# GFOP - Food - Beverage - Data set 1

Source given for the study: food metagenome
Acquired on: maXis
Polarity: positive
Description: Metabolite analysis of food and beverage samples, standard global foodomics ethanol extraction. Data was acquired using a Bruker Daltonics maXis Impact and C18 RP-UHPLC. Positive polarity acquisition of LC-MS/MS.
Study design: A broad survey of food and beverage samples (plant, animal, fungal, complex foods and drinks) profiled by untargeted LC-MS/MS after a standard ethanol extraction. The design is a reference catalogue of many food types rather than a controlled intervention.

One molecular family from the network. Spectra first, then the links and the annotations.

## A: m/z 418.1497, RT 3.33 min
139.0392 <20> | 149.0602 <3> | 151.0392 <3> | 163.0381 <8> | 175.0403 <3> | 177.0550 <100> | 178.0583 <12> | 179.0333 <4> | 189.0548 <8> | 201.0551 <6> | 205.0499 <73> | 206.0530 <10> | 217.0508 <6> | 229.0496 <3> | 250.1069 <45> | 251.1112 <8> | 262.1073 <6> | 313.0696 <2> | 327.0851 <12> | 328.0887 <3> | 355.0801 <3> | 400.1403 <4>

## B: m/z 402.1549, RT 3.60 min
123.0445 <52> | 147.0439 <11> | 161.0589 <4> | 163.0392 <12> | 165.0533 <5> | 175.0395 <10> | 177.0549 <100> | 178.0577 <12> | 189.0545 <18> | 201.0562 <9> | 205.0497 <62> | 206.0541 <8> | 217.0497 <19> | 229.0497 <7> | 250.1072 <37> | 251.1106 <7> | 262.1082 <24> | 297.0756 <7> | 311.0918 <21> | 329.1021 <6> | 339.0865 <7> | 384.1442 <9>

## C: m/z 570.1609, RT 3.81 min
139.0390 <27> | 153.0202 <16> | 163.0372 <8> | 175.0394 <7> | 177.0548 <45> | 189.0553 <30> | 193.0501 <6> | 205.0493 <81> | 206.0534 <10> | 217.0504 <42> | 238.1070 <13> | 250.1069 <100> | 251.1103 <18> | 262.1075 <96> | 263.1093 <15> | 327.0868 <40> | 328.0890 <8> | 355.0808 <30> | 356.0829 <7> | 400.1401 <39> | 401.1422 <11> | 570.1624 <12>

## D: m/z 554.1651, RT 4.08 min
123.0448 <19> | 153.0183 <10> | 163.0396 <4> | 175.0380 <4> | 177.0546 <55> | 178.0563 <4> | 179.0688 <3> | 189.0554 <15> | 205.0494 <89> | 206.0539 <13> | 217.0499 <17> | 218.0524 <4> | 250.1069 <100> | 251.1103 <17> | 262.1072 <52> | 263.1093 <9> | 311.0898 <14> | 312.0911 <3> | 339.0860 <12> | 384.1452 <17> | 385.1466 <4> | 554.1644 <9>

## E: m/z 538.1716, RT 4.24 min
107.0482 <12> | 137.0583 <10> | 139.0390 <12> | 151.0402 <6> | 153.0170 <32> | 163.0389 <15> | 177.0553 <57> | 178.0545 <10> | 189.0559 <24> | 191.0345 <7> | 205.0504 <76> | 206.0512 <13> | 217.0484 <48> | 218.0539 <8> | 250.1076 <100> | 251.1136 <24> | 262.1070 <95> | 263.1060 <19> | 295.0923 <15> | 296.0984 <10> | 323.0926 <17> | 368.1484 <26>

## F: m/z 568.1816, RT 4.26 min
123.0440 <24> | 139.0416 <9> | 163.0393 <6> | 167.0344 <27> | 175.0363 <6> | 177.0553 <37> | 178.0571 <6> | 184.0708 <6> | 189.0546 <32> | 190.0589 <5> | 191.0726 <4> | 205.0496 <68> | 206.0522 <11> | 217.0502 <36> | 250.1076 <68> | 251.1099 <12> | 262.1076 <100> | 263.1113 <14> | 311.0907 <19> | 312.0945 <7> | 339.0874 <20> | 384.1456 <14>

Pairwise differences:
C vs D: delta m/z 15.9958, +O
C vs E: delta m/z 31.9893, +O2
C vs A: delta m/z 152.0112, +C7H4O4
C vs F: delta m/z 1.9792, +O -CH2
D vs B: delta m/z 152.0102, +C7H4O4

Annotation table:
C: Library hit: Purines V-VIII gallate; C28H27NO12; [M+H]+; CCN1C(=O)CCC1c1c(O)cc(O)c2c1OC(c1cc(O)c(O)c(O)c1)C(OC(=O)c1cc(O)c(O)c(O)c1)C2.
D: Level 3: C28H27NO11 | [M+H]+ | Purines I-IV gallate or isomer | CCN1C(=O)CCC1c1c(O)cc(O)c2c1OC(c1ccc(O)c(O)c1)C(OC(=O)c1cc(O)c(O)c(O)c1)C2
E: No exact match. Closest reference: Purines V-VIII gallate, CCN1C(=O)CCC1c1c(O)cc(O)c2c1OC(c1cc(O)c(O)c(O)c1)C(OC(=O)c1cc(O)c(O)c(O)c1)C2 ([M+H]+ 570.1606), shifted by -31.9898 (-O2). That gives C28H27NO10 ([M+H]+). Reads as two oxygens fewer. The formula is firmer than the structure.
A: [M+H]+, C21H23NO8, CCN1C(=O)CCC1c1c(O)cc(O)c2c1OC(c1cc(O)c(O)c(O)c1)C(O)C2, N-ethyl-2-pyrrolidinone substituted flavan-3-ols (three hydroxy groups on B-ring) [level 2]
F: analog of C with +CH2 -O: C29H29NO11 as [M+H]+ (level 3).
B: Level 3: C21H23NO7 | [M+H]+ | Puerins I-IV or isomer | CCN1C(=O)CCC1c1c(O)cc(O)c2c1OC(c1ccc(O)c(O)c1)C(O)C2
